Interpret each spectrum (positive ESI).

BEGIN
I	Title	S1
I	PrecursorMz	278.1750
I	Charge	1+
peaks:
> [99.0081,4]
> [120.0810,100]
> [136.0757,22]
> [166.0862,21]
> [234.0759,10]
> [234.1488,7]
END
C16H24NO3+; most likely C16H23NO3 as [M+H]+. No structure assigned. Likely class: Carboxylic acids and derivatives. Confidence 0.90. Observed at 11.0 min.
Annotated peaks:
  99.0081 = C4H3O3+ (C12H21N lost)
  120.0810 = C8H10N+ (C8H14O3 lost)
  136.0757 = C8H10NO+ (C8H14O2 lost)
  166.0862 = C9H12NO2+ (C7H12O lost)
  234.1488 = C14H20NO2+ (C2H4O lost)
Structure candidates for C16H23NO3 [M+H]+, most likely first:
  Phe-C7:0, CCCCCCC(=O)NC(Cc1ccccc1)C(=O)O 0.13
  something else 0.87

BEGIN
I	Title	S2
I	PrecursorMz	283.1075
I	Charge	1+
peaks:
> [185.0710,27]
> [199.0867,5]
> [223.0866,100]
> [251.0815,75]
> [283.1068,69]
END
C16H15N2O3+; most likely C16H14N2O3 as [M+H]+. No structure assigned. Confidence 0.99. Observed at 11.1 min.
Annotated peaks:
  185.0710 = C11H9N2O+ (C5H6O2 lost)
  199.0867 = C12H11N2O+ (C4H4O2 lost)
  223.0866 = C14H11N2O+ (C2H4O2 lost)
  251.0815 = C15H11N2O2+ (CH4O lost)
  283.1068 = C16H15N2O3+ (precursor)
Structure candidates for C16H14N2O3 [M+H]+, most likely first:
  COC(=O)CCC(=O)c1nccc2c1[nH]c1ccccc12 (in silico) 0.12
  something else 0.88

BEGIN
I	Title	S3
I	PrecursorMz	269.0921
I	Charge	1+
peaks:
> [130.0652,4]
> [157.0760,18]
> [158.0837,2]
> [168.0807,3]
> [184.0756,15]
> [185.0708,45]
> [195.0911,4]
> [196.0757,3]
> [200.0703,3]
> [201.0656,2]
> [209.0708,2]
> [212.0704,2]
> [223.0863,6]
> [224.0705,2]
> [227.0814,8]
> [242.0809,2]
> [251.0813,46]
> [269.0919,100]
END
Formula only (level 4): C15H12N2O3, [M+H]+. Observed at 11.2 min.
Annotated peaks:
  130.0652 = C9H8N+ (C6H5NO3 lost)
  157.0760 = C10H9N2+ (C5H4O3 lost)
  168.0807 = C12H10N+ (C3H3NO3 lost)
  184.0756 = C12H10NO+ (C3H3NO2 lost)
  185.0708 = C11H9N2O+ (C4H4O2 lost)
  196.0757 = C13H10NO+ (C2H3NO2 lost)
  200.0703 = C12H10NO2+ (C3H3NO lost)
  201.0656 = C11H9N2O2+ (C4H4O lost)
  209.0708 = C13H9N2O+ (C2H4O2 lost)
  212.0704 = C13H10NO2+ (C2H3NO lost)
  223.0863 = C14H11N2O+ (CH2O2 lost)
  224.0705 = C14H10NO2+ (CH3NO lost)
  227.0814 = C13H11N2O2+ (C2H2O lost)
  242.0809 = C14H12NO3+ (HCN lost)
  251.0813 = C15H11N2O2+ (H2O lost)
  269.0919 = C15H13N2O3+ (precursor)

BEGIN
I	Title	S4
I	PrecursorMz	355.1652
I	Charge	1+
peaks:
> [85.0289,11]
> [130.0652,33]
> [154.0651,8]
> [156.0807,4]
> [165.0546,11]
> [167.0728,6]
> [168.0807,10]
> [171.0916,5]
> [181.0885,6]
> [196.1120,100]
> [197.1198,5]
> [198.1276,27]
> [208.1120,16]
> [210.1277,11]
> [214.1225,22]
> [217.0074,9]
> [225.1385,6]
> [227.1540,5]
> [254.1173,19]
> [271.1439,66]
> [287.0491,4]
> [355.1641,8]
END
C20H23N2O4+; most likely C20H22N2O4 as [M+H]+. No structure assigned. Confidence 0.95. Observed at 11.3 min.
Annotated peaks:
  85.0289 = C4H5O2+
  130.0652 = C9H8N+
  154.0651 = C11H8N+
  156.0807 = C11H10N+ (C9H13NO4 lost)
  165.0546 = C9H9O3+ (C11H14N2O lost)
  168.0807 = C12H10N+ (C8H13NO4 lost)
  171.0916 = C11H11N2+ (C9H12O4 lost)
  196.1120 = C14H14N+ (C6H9NO4 lost)
  198.1276 = C14H16N+ (C6H7NO4 lost)
  208.1120 = C15H14N+ (C5H9NO4 lost)
  210.1277 = C15H16N+ (C5H7NO4 lost)
  214.1225 = C14H16NO+ (C6H7NO3 lost)
  225.1385 = C15H17N2+ (C5H6O4 lost)
  227.1540 = C15H19N2+ (C5H4O4 lost)
  254.1173 = C16H16NO2+ (C4H7NO2 lost)
  271.1439 = C16H19N2O2+ (C4H4O2 lost)
  355.1641 = C20H23N2O4+ (precursor)

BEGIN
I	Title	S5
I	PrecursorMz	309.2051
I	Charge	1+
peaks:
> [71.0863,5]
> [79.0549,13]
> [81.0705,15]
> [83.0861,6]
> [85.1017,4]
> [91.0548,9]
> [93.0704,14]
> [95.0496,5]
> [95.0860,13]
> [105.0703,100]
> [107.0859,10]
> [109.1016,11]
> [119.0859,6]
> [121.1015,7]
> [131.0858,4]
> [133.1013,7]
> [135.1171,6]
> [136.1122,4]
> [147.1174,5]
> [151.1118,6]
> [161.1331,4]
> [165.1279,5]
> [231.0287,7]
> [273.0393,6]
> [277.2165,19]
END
The ion is C18H29O4+. Confidence 1.00. Observed at 11.4 min.
Annotated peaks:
  71.0863 = C5H11+
  79.0549 = C6H7+
  81.0705 = C6H9+
  83.0861 = C6H11+
  85.1017 = C6H13+
  91.0548 = C7H7+
  93.0704 = C7H9+
  95.0496 = C6H7O+
  95.0860 = C7H11+
  105.0703 = C8H9+
  107.0859 = C8H11+
  109.1016 = C8H13+
  119.0859 = C9H11+ (C9H18O4 lost)
  121.1015 = C9H13+ (C9H16O4 lost)
  131.0858 = C10H11+ (C8H18O4 lost)
  133.1013 = C10H13+ (C8H16O4 lost)
  135.1171 = C10H15+ (C8H14O4 lost)
  147.1174 = C11H15+ (C7H14O4 lost)
  151.1118 = C10H15O+ (C8H14O3 lost)
  161.1331 = C12H17+ (C6H12O4 lost)
  165.1279 = C11H17O+ (C7H12O3 lost)

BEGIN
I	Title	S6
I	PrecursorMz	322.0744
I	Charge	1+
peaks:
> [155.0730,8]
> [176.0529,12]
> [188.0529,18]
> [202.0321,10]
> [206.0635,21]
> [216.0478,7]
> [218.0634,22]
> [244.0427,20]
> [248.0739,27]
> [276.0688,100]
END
C15H16NO5S+; most likely C15H15NO5S as [M+H]+. No structure assigned. Confidence 0.95. Observed at 11.9 min.
Annotated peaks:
  176.0529 = C10H10NS+ (C5H6O5 lost)
  188.0529 = C11H10NS+ (C4H6O5 lost)
  202.0321 = C11H8NOS+ (C4H8O4 lost)
  206.0635 = C11H12NOS+ (C4H4O4 lost)
  216.0478 = C12H10NOS+ (C3H6O4 lost)
  218.0634 = C12H12NOS+ (C3H4O4 lost)
  244.0427 = C13H10NO2S+ (C2H6O3 lost)
  248.0739 = C13H14NO2S+ (C2H2O3 lost)
  276.0688 = C14H14NO3S+ (CH2O2 lost)

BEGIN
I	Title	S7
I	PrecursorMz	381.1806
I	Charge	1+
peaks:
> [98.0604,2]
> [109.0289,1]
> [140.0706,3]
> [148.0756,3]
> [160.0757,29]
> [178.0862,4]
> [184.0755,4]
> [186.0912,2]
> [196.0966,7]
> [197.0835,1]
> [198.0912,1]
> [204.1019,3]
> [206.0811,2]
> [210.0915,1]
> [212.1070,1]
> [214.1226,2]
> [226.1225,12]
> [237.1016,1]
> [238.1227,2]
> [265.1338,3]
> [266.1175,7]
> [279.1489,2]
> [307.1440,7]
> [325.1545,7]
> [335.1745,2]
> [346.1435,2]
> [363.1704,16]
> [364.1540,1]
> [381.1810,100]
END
C22H25N2O4+; most likely C22H24N2O4 as [M+H]+. No structure assigned. Confidence 0.94. Observed at 12.2 min.
Annotated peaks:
  98.0604 = C5H8NO+
  109.0289 = C6H5O2+
  140.0706 = C7H10NO2+
  148.0756 = C9H10NO+
  160.0757 = C10H10NO+
  178.0862 = C10H12NO2+
  184.0755 = C12H10NO+ (C10H15NO3 lost)
  186.0912 = C12H12NO+ (C10H13NO3 lost)
  196.0966 = C10H14NO3+ (C12H11NO lost)
  198.0912 = C13H12NO+ (C9H13NO3 lost)
  204.1019 = C12H14NO2+ (C10H11NO2 lost)
  206.0811 = C11H12NO3+ (C11H13NO lost)
  210.0915 = C14H12NO+ (C8H13NO3 lost)
  212.1070 = C14H14NO+ (C8H11NO3 lost)
  214.1226 = C14H16NO+ (C8H9NO3 lost)
  226.1225 = C15H16NO+ (C7H9NO3 lost)
  238.1227 = C16H16NO+ (C6H9NO3 lost)
  265.1338 = C17H17N2O+ (C5H8O3 lost)
  266.1175 = C17H16NO2+ (C5H9NO2 lost)
  279.1489 = C18H19N2O+ (C4H6O3 lost)
  307.1440 = C19H19N2O2+ (C3H6O2 lost)
  325.1545 = C19H21N2O3+ (C3H4O lost)
  363.1704 = C22H23N2O3+ (H2O lost)
  381.1810 = C22H25N2O4+ (precursor)

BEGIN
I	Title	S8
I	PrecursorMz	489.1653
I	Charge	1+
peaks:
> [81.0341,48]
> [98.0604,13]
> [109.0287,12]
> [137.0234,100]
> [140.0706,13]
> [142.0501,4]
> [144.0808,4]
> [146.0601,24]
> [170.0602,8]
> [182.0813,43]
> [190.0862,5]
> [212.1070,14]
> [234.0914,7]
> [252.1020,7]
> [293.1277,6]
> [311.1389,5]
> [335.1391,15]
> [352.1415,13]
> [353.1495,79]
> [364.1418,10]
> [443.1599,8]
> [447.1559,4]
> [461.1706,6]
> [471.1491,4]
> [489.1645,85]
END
Formula only (level 4): ion C27H25N2O7+; adduct uncertain. Observed at 12.2 min.
Annotated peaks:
  81.0341 = C5H5O+
  98.0604 = C5H8NO+
  109.0287 = C6H5O2+
  137.0234 = C7H5O3+
  140.0706 = C7H10NO2+
  142.0501 = C6H8NO3+
  144.0808 = C10H10N+
  146.0601 = C9H8NO+
  170.0602 = C11H8NO+
  182.0813 = C9H12NO3+
  190.0862 = C11H12NO2+
  212.1070 = C14H14NO+
  234.0914 = C16H12NO+
  252.1020 = C16H14NO2+
  311.1389 = C18H19N2O3+ (C9H6O4 lost)
  335.1391 = C20H19N2O3+ (C7H6O4 lost)
  353.1495 = C20H21N2O4+ (C7H4O3 lost)
  443.1599 = C26H23N2O5+ (CH2O2 lost)
  447.1559 = C25H23N2O6+ (C2H2O lost)
  461.1706 = C26H25N2O6+ (CO lost)
  489.1645 = C27H25N2O7+ (precursor)

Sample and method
Study organism: Streptomyces
Mass spectrometer: Q Exactive
Study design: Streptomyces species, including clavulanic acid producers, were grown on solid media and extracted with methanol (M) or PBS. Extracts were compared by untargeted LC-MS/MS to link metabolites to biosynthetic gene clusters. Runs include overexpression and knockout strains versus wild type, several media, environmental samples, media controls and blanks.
Extract: methanol
Genotype: wild type
Dataset: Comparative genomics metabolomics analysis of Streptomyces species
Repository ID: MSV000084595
